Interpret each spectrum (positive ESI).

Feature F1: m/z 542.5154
83.0857|2% 95.0871|3% 240.2690|10% [C16H34N+] 252.2691|39% [C17H34N+] 253.2718|5% 254.2468|3% 270.2805|40% [C17H36NO+] 271.2834|8%
272.2603|10% 288.2943|3% 506.4951|10% [C33H64NO2+ (2 H2O lost)] 507.4980|4% 524.5051|91% [C33H66NO3+ (H2O lost)] 525.5096|31% 526.5121|7% 542.5148|100% [C33H68NO4+ (precursor)]
-> Likely formula C33H67NO4 ([M+H]+, ion C33H68NO4+). Class: Sphingolipids. (p = 1.00). Observed at 566 s.

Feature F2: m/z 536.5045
82.0659|2% 101.0721|18% 224.2377|4% 236.2383|47% [C16H30N+] 237.2387|10% 250.2577|6% 252.2672|6% 253.2686|2%
254.2470|11% 255.2449|3% 262.2531|74% [C18H32N+] 263.2563|19% 264.2685|56% [C18H34N+] 265.2717|13% 280.2645|13% [C18H34NO+] 282.2792|17% [C18H36NO+]
283.2762|4% 488.4824|2% 500.4835|12% [C34H62NO+ (2 H2O lost)] 501.4896|6% 518.4939|100% [C34H64NO2+ (H2O lost)] 519.4965|33% 520.4987|10% 534.4907|2%
-> Level 3: Cer 34:2;O2 | C34H65NO3 | [M+H]+. Observed at 566 s.

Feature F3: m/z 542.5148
240.2681|7% [C16H34N+] 241.2737|2% 252.2685|35% [C17H34N+] 253.2726|5% 254.2487|2% 270.2798|39% [C17H36NO+] 271.2818|7% 272.2576|11%
288.2894|2% 506.4903|9% 507.4974|4% 524.5040|95% [C33H66NO3+ (H2O lost)] 525.5084|36% 526.5117|8% 542.5144|100% [C33H68NO4+ (precursor)]
-> Likely formula C33H67NO4 ([M+H]+, ion C33H68NO4+). (p = 1.00). Observed at 567 s.

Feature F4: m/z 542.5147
240.2699|4% [C16H34N+] 252.2693|18% [C17H34N+] 253.2738|2% 262.2538|3% 270.2790|25% [C17H36NO+] 271.2837|5% 272.2573|8% 273.2650|2%
288.2923|2% 506.4913|7% 507.4997|2% 524.5038|77% [C33H66NO3+ (H2O lost)] 525.5070|28% 526.5109|5% 542.5150|100% [C33H68NO4+ (precursor)]
-> Likely formula C33H67NO4 ([M+H]+, ion C33H68NO4+). Class: Sphingolipids. (p = 1.00). Observed at 567 s.

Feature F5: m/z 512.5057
83.0861|2% 95.0884|2% 97.1015|3% 228.2317|10% [C14H30NO+] 238.2533|9% [C16H32N+] 240.2667|5% 242.2484|9% [C15H32NO+] 252.2695|12% [C17H34N+]
256.2659|12% 264.2705|4% 266.2854|10% [C18H36N+] 270.2788|18% [C17H36NO+] 271.2812|3% 284.2958|23% [C18H38NO+] 285.2980|7% 288.2914|4%
302.3045|4% 476.4806|6% 477.4776|3% 494.4933|95% [C32H64NO2+ (H2O lost)] 495.4969|25% 496.4946|8% 509.3632|2% 512.5042|100% [C32H66NO3+ (precursor)]
-> Likely formula C32H65NO3 ([M+H]+, ion C32H66NO3+). Class: Sphingolipids. (p = 0.95). Observed at 569 s.

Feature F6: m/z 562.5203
123.0925|2% 124.0876|4% 126.0661|5% 236.2357|5% 250.2550|5% 252.2681|6% [C17H34N+] 253.2698|2% 262.2533|50% [C18H32N+]
263.2565|17% 264.2685|84% [C18H34N+] 265.2731|17% 280.2639|7% [C18H34NO+] 282.2798|16% [C18H36NO+] 283.2844|2% 310.3130|7% 327.3356|2%
514.5037|3% 526.4985|10% [C36H64NO+ (2 H2O lost)] 527.4982|5% 544.5087|100% [C36H66NO2+ (H2O lost)] 545.5129|40% 546.5134|5% 559.3804|5% 559.4868|2%
559.5377|2% 562.5198|3% [C36H68NO3+ (precursor)]
-> Level 3: Cer 36:3;O2 | C36H67NO3 | [M+H]+. Observed at 569 s.

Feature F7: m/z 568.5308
81.0702|4% [C6H9+] 115.0763|5% [C6H11O2+] 122.1080|4% 127.1493|3% 132.1053|5% 137.1322|4% 252.2660|15% 264.2692|100% [C18H34N+]
265.2665|10% 282.2780|28% 283.2825|14% 299.2987|3% 310.3112|19% [C20H40NO+] 311.3140|5% 327.3253|3% 329.3286|5%
510.4880|4% 520.5178|5% 532.5117|10% [C35H66NO2+ (2 H2O lost)] 547.5103|6% 550.5221|39% [C35H68NO3+ (H2O lost)] 551.5273|21% 552.5173|8% 565.3913|3%
565.5593|12% 566.4019|3% 566.4747|3% 566.5673|8%
-> Likely formula C35H69NO4 ([M+H]+, ion C35H70NO4+). (p = 0.96). Observed at 570 s.

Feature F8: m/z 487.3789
89.0642|2% 97.1017|2% 109.0984|2% 111.1179|3% [C8H15+] 123.0856|2% 125.0580|2% 149.0957|2% [C10H13O+] 151.0739|3%
153.0921|8% [C9H13O2+] 154.0974|2% 179.0704|47% [C10H11O3+] 179.1071|2% [C11H15O2+] 180.0756|5% 189.0911|2% [C12H13O2+] 193.1184|2% 195.1054|2%
203.1073|4% [C13H15O2+] 207.0982|2% 219.1026|2% [C13H15O3+] 221.0802|24% 222.0777|3% 273.1434|2% 293.2906|2% 341.8665|2%
445.3676|4% [C29H49O3+ (C2H2O lost)] 446.3725|4% 472.4178|2% 487.3790|100% [C31H51O4+ (precursor)]
-> Ion formula C31H51O4+; adduct and structure open. (p = 1.00). Observed at 570 s.

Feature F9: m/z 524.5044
236.2322|2% 252.2689|13% [C17H34N+] 264.2690|100% [C18H34N+] 265.2718|20% 278.2874|7% 282.2794|13% [C18H36NO+] 283.2795|2% 476.4875|4%
488.4819|9% [C33H62NO+ (2 H2O lost)] 489.4896|5% 506.4922|62% [C33H64NO2+ (H2O lost)] 507.4977|20% 508.5002|5%
-> ceramide; Cer 18:1;O2/15:0; C33H65NO3; [M+H]+. Double-bond positions are not determined. Co-elutes with F4, which gives this ion as a fragment: possibly formed in the source. Observed at 571 s.

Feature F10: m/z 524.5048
252.2699|10% [C17H34N+] 253.2725|3% 264.2689|100% [C18H34N+] 265.2726|18% 266.2818|3% 278.2830|3% 282.2796|15% [C18H36NO+] 283.2825|4%
476.4790|2% 488.4796|12% 489.4868|5% 506.4941|89% [C33H64NO2+ (H2O lost)] 507.4966|30% 508.5015|6% 522.4308|2%
-> Lipid: Cer 18:1;O2/15:0 (C33H65NO3, [M+H]+). Double-bond positions are not determined. Observed at 572 s.

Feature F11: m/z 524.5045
252.2687|10% [C17H34N+] 264.2692|100% [C18H34N+] 265.2728|21% 278.2851|4% 282.2792|14% [C18H36NO+] 283.2824|3% 476.4832|2% 488.4844|11% [C33H62NO+ (2 H2O lost)]
489.4847|3% 506.4935|96% [C33H64NO2+ (H2O lost)] 507.4969|34% 508.5000|7%
-> ceramide; Cer 18:1;O2/15:0; C33H65NO3; [M+H]+. Observed at 573 s.

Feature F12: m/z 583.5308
85.1017|3% 110.1056|2% 111.1170|2% 121.1012|5% [C9H13+] 125.0975|4% 149.1348|3% 177.1649|3% 181.1621|3%
195.1745|3% 199.1675|2% 209.1940|3% 247.2441|8% 264.2701|10% 265.2520|41% [C18H33O+] 266.2575|7% 283.2638|100% [C18H35O2+]
284.2660|18% 285.2682|2% 299.2584|20% [C18H35O3+] 300.2618|3% 524.5068|6% 529.4985|7% [C36H65O2+ (3 H2O lost)] 547.5079|8% [C36H67O3+ (2 H2O lost)] 548.5167|3%
565.5264|3% 566.5110|4% 570.5279|4% 581.4476|3%
-> Likely formula C36H70O5 ([M+H]+, ion C36H71O5+). Class: Fatty Acyls. (p = 0.96). Observed at 575 s.
Structure candidates for C36H70O5 [M+H]+, most likely first: 12-(12-hydroxyoctadecanoyloxy)octadecanoic acid, CCCCCCC(O)CCCCCCCCCCC(=O)OC(CCCCCC)CCCCCCCCCCC(=O)O: 0.13; 12-(7-hydroxyoctadecanoyloxy)octadecanoic acid, CCCCCCCCCCCC(O)CCCCCC(=O)OC(CCCCCC)CCCCCCCCCCC(=O)O: 0.06; not listed: 0.81

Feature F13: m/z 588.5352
252.2711|7% 262.2532|9% [C18H32N+] 264.2682|100% [C18H34N+] 265.2729|16% 266.2793|3% 280.2614|3% 282.2790|15% [C18H36NO+] 283.2838|4%
284.2702|2% 525.5084|5% 552.5137|10% [C38H66NO+ (2 H2O lost)] 553.5171|6% 567.5173|4% 570.5256|99% [C38H68NO2+ (H2O lost)] 571.5297|39% 572.5323|9%
573.5312|2% 585.5241|5% 586.5203|3% 588.5364|5% [C38H70NO3+ (precursor)]
-> Likely formula C38H69NO3 ([M+H]+, ion C38H70NO3+). Class: Sphingolipids. (p = 0.98). Observed at 576 s.

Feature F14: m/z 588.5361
121.1020|3% 247.2424|2% 252.2692|16% [C17H34N+] 253.2727|4% 262.2518|9% 264.2691|100% [C18H34N+] 265.2754|20% 282.2785|12%
283.2796|5% 524.4991|2% 525.5078|6% 552.5059|6% 553.5101|3% 567.5201|4% 570.5252|71% [C38H68NO2+ (H2O lost)] 571.5306|20%
572.5292|4% 585.5347|4% 586.4933|2% 588.5274|2%
-> Likely formula C38H69NO3 ([M+H]+, ion C38H70NO3+). Class: Sphingolipids. (p = 0.97). Observed at 577 s.

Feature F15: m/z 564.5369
81.0713|12% 99.0813|9% [C6H11O+] 123.0821|8% 123.1159|6% 236.2448|12% 238.2524|15% [C16H32N+] 254.2841|8% [C17H36N+] 262.2540|7% [C18H32N+]
264.2698|53% [C18H34N+] 265.2707|14% 266.2883|9% 267.2872|6% 278.0886|7% 282.2797|23% [C18H36NO+] 283.2828|8% 284.2986|10%
284.8051|7% 293.3044|6% 310.3100|20% [C20H40NO+] 514.4976|8% [C35H64NO+ (CH6O2 lost)] 516.3259|6% 544.5076|28% 545.5073|18% 546.4267|9%
546.5248|86% [C36H68NO2+ (H2O lost)] 547.5295|20% 561.3222|9% 564.5344|100% [C36H70NO3+ (precursor)]
-> Fragments are those of a ceramide. Mass fits Cer 18:1;O2/18:1, C36H69NO3, as [M+H]+. Double-bond positions are not determined. Observed at 582 s.

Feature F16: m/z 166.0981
84.0443|5% [C4H6NO+ (C4H6N2 lost)] 85.0770|2% 88.9864|3% 109.0759|2% 124.0871|78% [C6H10N3+ (C2H2O lost)] 125.0704|8% [C6H9N2O+ (C2H3N lost)] 127.1341|2% 139.1088|3%
148.0860|5% 149.0742|2% 166.0987|100% [C8H12N3O+ (precursor)]
-> Likely formula C8H11N3O ([M+H]+, ion C8H12N3O+). Class: Organonitrogen compounds. (p = 0.98). Observed at 584 s.
Structure candidates for C8H11N3O [M+H]+, most likely first: N-(4,6-dimethylpyrimidin-2-yl)acetamide, CC(=O)Nc1nc(C)cc(C)n1: 0.05; N-(2,5-dimethylpyrimidin-4-yl)acetamide, CC(=O)Nc1nc(C)ncc1C (in silico): 0.05; not listed: 0.90

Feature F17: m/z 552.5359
81.0649|2% 101.0713|4% 123.1172|3% 226.2541|1% 240.2724|3% 250.2554|2% 252.2714|17% 253.2751|5%
265.2550|2% 270.2787|33% [C17H36NO+] 271.2830|10% 272.2808|3% 282.2856|4% 288.2930|6% 289.2962|2% 298.3163|1%
516.5110|6% 532.5007|4% 534.2482|1% 534.4085|2% 534.5270|67% [C35H68NO2+ (H2O lost)] 535.5277|34% 536.5309|6% 538.5229|2%
549.4934|3% 550.4529|2% 550.6282|3% 552.5355|100% [C35H70NO3+ (precursor)]
-> Likely formula C35H69NO3 ([M+H]+, ion C35H70NO3+). Class: Sphingolipids. (p = 0.91). Observed at 590 s.

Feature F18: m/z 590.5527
137.1055|6% 264.2692|80% [C18H34N+] 265.2704|14% 266.2857|33% [C18H36N+] 282.2789|22% [C18H36NO+] 283.2796|5% 284.2966|25% 285.3006|8%
292.2970|6% 310.3106|7% [C20H40NO+] 542.4329|5% 552.5207|12% 554.5168|10% 555.5239|8% 570.3118|5% 570.5273|66%
571.5257|25% 572.4891|10% 572.5415|100% [C38H70NO2+ (H2O lost)] 573.5462|21% 573.6445|5% 574.5429|8% 587.4230|8% 587.4691|6%
587.5310|9% 588.4096|11% 588.5436|12% 590.5494|76% [C38H72NO3+ (precursor)]
-> ceramide; Cer 18:1;O2/20:2; C38H71NO3; [M+H]+. Observed at 590 s.

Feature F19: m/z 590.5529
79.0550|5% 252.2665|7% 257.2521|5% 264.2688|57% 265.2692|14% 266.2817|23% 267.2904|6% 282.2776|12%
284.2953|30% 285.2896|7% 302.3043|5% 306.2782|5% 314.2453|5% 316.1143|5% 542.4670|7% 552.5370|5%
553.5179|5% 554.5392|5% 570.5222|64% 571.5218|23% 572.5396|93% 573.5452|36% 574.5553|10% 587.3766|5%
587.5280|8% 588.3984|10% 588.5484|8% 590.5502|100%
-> Unknown. Observed at 590 s.

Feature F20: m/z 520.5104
84.0805|6% [C5H10N+] 133.0996|9% 186.0912|7% 236.2369|7% [C16H30N+] 238.2584|7% 250.2560|11% 252.2701|19% 263.2499|6%
264.2699|100% [C18H34N+] 265.2705|13% 278.2920|16% 280.2622|11% 282.2753|18% 321.3130|9% 408.9005|9% 479.3230|45%
480.3339|23% 491.5117|11% 501.4802|6% 502.4614|9% 502.4919|13% 517.3289|9% 517.3632|17% 517.4370|6%
517.4775|14% 518.3819|14% 518.5094|10% 520.5092|83% [C34H66NO2+ (precursor)]
-> Lipid: Cer 18:1;O2/16:0 (C34H67NO3, [M+H-H2O]+). Observed at 591 s.

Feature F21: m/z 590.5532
95.0880|14% 145.0949|8% 201.0931|8% 252.2697|18% [C17H34N+] 264.2695|72% [C18H34N+] 265.0489|9% 265.2676|25% 266.2852|30% [C18H36N+]
267.2884|8% 280.1378|8% 282.2800|20% [C18H36NO+] 284.2923|46% 285.2978|8% 302.3056|25% [C18H40NO2+] 309.3267|8% 366.2706|8%
542.4200|8% 570.5257|89% 571.4413|8% 571.5303|50% 572.4885|10% 572.5390|100% [C38H70NO2+ (H2O lost)] 573.5585|38% 587.5476|33%
588.3911|15% 588.4214|13% 588.5558|21% 590.5478|98% [C38H72NO3+ (precursor)]
-> ceramide; Cer 18:1;O2/20:2; C38H71NO3; [M+H]+. Observed at 591 s.

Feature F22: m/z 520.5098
95.0860|8% [C7H11+] 126.1256|5% 130.1174|7% 137.1281|5% 170.1946|5% 191.1785|7% 216.1034|8% 252.2691|10% [C17H34N+]
258.2870|5% 264.2697|100% [C18H34N+] 265.2686|33% 266.9642|5% 278.2863|5% 282.2808|16% [C18H36NO+] 282.3173|5% 319.3453|6%
422.3672|5% 449.2133|8% 455.3548|8% 479.3098|15% 479.7735|6% 487.4524|6% 517.2843|9% 517.3600|10%
518.3250|12% 518.4431|5% 518.4916|10% 520.5123|76% [C34H66NO2+ (precursor)]
-> Ion formula C34H66NO2+; adduct and structure open. Class: Sphingolipids. (p = 0.99). Observed at 593 s.

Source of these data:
Organism: Homo sapiens
MS platform: maXis
Study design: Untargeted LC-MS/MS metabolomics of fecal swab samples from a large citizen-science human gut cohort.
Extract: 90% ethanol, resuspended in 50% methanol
Material: feces
Clinical group: unhealthy (not otherwise specified)
Data set: AmericanGut3K dataset
Keywords: Fecal
Accession: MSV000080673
